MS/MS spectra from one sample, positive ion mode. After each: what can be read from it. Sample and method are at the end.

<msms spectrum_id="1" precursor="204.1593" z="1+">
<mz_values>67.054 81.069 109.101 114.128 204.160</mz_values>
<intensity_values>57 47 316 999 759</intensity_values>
<label>"C5H7+ (C5H15NO3 lost)" "C6H9+ (C4H13NO3 lost)" "C8H13+ (C2H9NO3 lost)" "C7H16N+ (C3H6O3 lost)" "precursor"</label>
</msms>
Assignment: Ion C10H22NO3+, likely [M+H]+ of C10H21NO3; structure open. Class: Carboxylic acids and derivatives. Retention time: 5.4 min.
Candidates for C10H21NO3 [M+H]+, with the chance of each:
CCCCCCC(N)C(O)C(=O)OC (in silico): 0.11
something else: 0.89

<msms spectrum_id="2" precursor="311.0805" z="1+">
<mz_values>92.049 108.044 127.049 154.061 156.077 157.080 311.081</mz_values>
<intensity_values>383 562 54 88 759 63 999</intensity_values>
<label>"C6H6N+" "C6H6NO+" "C5H7N2O2+ (C7H8N2O2S lost)" "C6H8N3O2+ (C6H7NO2S lost)" "C6H10N3O2+ (C6H5NO2S lost)" "" "precursor"</label>
</msms>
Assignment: Level 3: C12H14N4O4S | [M+H]+ | Sulfadimethoxine or isomer | COc1cc(NS(=O)(=O)c2ccc(N)cc2)nc(OC)n1. Retention time: 7.0 min.

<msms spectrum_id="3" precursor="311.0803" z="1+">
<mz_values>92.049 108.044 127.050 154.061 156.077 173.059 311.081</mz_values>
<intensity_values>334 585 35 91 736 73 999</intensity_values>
<label>"C6H6N+" "C6H6NO+" "C5H7N2O2+ (C7H8N2O2S lost)" "C6H8N3O2+ (C6H7NO2S lost)" "C6H10N3O2+ (C6H5NO2S lost)" "" "precursor"</label>
</msms>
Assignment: [M+H]+, C12H14N4O4S, COc1cc(NS(=O)(=O)c2ccc(N)cc2)nc(OC)n1, Sulfadimethoxine [level 2]. Retention time: 7.0 min.

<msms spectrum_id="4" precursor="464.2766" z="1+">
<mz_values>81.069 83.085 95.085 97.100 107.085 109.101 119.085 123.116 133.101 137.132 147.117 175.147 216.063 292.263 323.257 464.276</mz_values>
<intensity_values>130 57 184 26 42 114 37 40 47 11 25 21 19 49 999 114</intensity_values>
<label>"C6H9+" "C6H11+" "C7H11+" "" "C8H11+" "C8H13+" "" "C9H15+" "C10H13+" "" "" "" "" "C19H34NO+ (C3H9O6P lost)" "C20H35O3+ (C2H8NO4P lost)" "precursor"</label>
</msms>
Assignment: LPE 17:2, C22H42NO7P, [M+H]+; lysophosphatidylethanolamine by its class-specific fragments. The chain is known only by its carbons and double bonds. Retention time: 9.9 min.

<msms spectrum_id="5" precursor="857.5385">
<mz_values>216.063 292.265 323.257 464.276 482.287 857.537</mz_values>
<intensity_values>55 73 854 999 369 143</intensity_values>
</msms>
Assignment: No annotation. Retention time: 10.1 min.

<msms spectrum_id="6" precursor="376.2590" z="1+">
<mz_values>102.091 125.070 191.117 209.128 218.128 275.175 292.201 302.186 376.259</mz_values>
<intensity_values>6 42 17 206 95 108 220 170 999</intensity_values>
<label>"" "C6H9N2O+" "C11H15N2O+ (C10H19NO2 lost)" "C11H17N2O2+ (C10H17NO lost)" "C12H16N3O+ (C9H18O2 lost)" "C16H23N2O2+ (C5H11NO lost)" "C16H26N3O2+ (C5H8O lost)" "C17H24N3O2+ (C4H10O lost)" "precursor"</label>
</msms>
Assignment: The ion is C21H34N3O3+. Class: Benzene and substituted derivatives. Retention time: 10.3 min.

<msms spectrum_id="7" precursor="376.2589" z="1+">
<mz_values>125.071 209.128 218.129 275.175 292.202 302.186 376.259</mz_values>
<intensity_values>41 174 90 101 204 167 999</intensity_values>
<label>"C6H9N2O+" "C11H17N2O2+ (C10H17NO lost)" "C12H16N3O+ (C9H18O2 lost)" "C16H23N2O2+ (C5H11NO lost)" "C16H26N3O2+ (C5H8O lost)" "C17H24N3O2+ (C4H10O lost)" "precursor"</label>
</msms>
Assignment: The ion is C21H34N3O3+. Class: Benzene and substituted derivatives. Retention time: 10.3 min.

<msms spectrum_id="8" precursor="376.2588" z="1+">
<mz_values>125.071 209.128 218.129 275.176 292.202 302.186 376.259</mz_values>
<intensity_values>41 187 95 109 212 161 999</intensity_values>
<label>"C6H9N2O+" "C11H17N2O2+ (C10H17NO lost)" "C12H16N3O+ (C9H18O2 lost)" "C16H23N2O2+ (C5H11NO lost)" "" "C17H24N3O2+ (C4H10O lost)" "precursor"</label>
</msms>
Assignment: The ion is C21H34N3O3+. Class: Benzene and substituted derivatives. Retention time: 10.3 min.

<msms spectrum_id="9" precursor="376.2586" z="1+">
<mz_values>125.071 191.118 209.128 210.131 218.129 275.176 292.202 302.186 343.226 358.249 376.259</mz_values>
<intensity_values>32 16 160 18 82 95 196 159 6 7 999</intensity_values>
<label>"C6H9N2O+" "C11H15N2O+ (C10H19NO2 lost)" "C11H17N2O2+ (C10H17NO lost)" "" "C12H16N3O+ (C9H18O2 lost)" "C16H23N2O2+ (C5H11NO lost)" "C16H26N3O2+ (C5H8O lost)" "C17H24N3O2+ (C4H10O lost)" "" "" "precursor"</label>
</msms>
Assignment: The ion is C21H34N3O3+. Class: Benzene and substituted derivatives. Retention time: 10.5 min.

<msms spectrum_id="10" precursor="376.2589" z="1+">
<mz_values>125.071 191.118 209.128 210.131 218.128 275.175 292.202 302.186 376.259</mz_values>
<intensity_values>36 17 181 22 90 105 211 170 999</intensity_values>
<label>"C6H9N2O+" "C11H15N2O+ (C10H19NO2 lost)" "C11H17N2O2+ (C10H17NO lost)" "" "C12H16N3O+ (C9H18O2 lost)" "C16H23N2O2+ (C5H11NO lost)" "C16H26N3O2+ (C5H8O lost)" "C17H24N3O2+ (C4H10O lost)" "precursor"</label>
</msms>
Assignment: The ion is C21H34N3O3+. Class: Benzene and substituted derivatives. Retention time: 10.6 min.

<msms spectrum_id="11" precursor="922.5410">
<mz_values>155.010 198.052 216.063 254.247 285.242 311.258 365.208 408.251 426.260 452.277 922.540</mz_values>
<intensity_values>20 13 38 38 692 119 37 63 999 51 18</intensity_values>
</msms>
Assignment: Unknown. Retention time: 11.5 min.

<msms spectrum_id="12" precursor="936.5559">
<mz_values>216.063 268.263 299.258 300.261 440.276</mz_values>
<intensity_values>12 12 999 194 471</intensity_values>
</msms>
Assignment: Unassigned. Retention time: 11.7 min.

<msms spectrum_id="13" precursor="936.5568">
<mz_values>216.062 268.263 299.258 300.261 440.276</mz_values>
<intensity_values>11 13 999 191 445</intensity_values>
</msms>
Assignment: Unassigned. Retention time: 11.7 min.

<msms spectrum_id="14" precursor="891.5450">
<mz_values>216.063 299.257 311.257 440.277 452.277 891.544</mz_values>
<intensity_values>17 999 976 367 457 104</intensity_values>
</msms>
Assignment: No confident match or formula. Retention time: 11.7 min.

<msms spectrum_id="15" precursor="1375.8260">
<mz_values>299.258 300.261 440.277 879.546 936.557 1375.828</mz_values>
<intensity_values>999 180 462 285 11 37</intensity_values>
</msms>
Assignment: Unknown. Retention time: 11.8 min.

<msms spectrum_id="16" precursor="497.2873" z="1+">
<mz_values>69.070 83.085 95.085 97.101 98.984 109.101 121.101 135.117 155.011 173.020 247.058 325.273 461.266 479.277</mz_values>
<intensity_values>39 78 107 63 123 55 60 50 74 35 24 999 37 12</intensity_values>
<label>"" "C6H11+" "C7H11+" "C7H13+" "H4O4P+" "C8H13+" "C9H13+" "C10H15+" "C3H8O5P+" "" "" "C20H37O3+ (C3H9O6P lost)" "" ""</label>
</msms>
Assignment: Ion C23H46O9P+, likely [M+H]+ of C23H45O9P; structure open. Class: Glycerophospholipids. Retention time: 11.8 min.

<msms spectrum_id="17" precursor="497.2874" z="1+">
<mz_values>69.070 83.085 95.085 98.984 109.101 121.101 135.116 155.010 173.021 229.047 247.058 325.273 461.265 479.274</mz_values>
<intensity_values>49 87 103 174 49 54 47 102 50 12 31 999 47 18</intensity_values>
<label>"C5H9+" "C6H11+" "C7H11+" "H4O4P+" "C8H13+" "C9H13+" "C10H15+" "C3H8O5P+" "C3H10O6P+" "" "" "C20H37O3+ (C3H9O6P lost)" "C23H42O7P+ (2 H2O lost)" ""</label>
</msms>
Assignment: Ion C23H46O9P+, likely [M+H]+ of C23H45O9P; structure open. Class: Glycerophospholipids. Retention time: 11.8 min.

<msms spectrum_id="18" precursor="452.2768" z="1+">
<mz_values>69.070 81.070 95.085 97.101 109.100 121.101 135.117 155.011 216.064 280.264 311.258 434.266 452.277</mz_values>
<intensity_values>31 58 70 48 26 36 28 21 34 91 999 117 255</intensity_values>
<label>"" "C6H9+" "C7H11+" "C7H13+" "" "" "" "" "" "" "C19H35O3+ (C2H8NO4P lost)" "C21H41NO6P+ (H2O lost)" "precursor"</label>
</msms>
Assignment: lysophosphatidylethanolamine; LPE 16:1; C21H42NO7P; [M+H]+. Double-bond position and branching are not determined. Retention time: 11.8 min.

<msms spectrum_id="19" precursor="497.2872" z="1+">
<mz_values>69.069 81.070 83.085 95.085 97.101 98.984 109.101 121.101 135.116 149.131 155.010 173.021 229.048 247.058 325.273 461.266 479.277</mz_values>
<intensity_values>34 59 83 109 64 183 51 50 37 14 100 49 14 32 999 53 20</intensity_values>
<label>"" "C6H9+" "C6H11+" "C7H11+" "C7H13+" "H4O4P+" "C8H13+" "C9H13+" "" "" "C3H8O5P+" "C3H10O6P+" "" "" "C20H37O3+ (C3H9O6P lost)" "C23H42O7P+ (2 H2O lost)" ""</label>
</msms>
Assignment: Ion C23H46O9P+, likely [M+H]+ of C23H45O9P; structure open. Class: Glycerophospholipids. Retention time: 11.8 min.

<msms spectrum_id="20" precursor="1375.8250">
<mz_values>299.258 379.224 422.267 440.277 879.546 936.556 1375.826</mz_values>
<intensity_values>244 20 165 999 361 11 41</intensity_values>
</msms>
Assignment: Unknown. Retention time: 12.0 min.

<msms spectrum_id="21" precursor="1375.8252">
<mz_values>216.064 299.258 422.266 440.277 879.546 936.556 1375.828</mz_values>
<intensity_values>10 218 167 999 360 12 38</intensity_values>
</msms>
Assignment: Unassigned. Retention time: 12.0 min.

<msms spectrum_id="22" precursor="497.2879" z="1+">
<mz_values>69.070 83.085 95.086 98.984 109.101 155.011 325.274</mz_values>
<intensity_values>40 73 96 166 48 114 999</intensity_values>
<label>"C5H9+" "C6H11+" "C7H11+" "H4O4P+" "C8H13+" "C3H8O5P+" "C20H37O3+ (C3H9O6P lost)"</label>
</msms>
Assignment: Ion C23H46O9P+, likely [M+H]+ of C23H45O9P; structure open. Class: Glycerophospholipids. Retention time: 12.0 min.

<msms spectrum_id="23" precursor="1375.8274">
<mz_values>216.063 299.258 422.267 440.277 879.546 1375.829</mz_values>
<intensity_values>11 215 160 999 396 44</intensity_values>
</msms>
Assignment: No annotation. Retention time: 12.0 min.

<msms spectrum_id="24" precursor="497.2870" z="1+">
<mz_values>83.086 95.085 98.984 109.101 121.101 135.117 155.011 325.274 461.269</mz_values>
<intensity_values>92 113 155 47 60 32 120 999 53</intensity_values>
<label>"C6H11+" "C7H11+" "H4O4P+" "C8H13+" "C9H13+" "" "C3H8O5P+" "C20H37O3+ (C3H9O6P lost)" ""</label>
</msms>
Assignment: Ion C23H46O9P+, likely [M+H]+ of C23H45O9P; structure open. Class: Glycerophospholipids. Retention time: 12.1 min.

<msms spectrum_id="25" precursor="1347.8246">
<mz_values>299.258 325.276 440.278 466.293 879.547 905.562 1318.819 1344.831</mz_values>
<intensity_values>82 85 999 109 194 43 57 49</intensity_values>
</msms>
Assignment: Not annotated. Retention time: 12.1 min.

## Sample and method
Source: Pleionea
Instrument: impact II
Preparation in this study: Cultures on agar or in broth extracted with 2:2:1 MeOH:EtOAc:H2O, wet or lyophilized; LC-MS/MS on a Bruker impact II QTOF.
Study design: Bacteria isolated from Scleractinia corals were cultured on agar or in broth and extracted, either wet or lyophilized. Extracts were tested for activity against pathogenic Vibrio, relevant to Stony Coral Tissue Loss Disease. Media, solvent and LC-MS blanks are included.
Strain: CnH1-48
Medium: broth
Extract: Lyophilized
Project: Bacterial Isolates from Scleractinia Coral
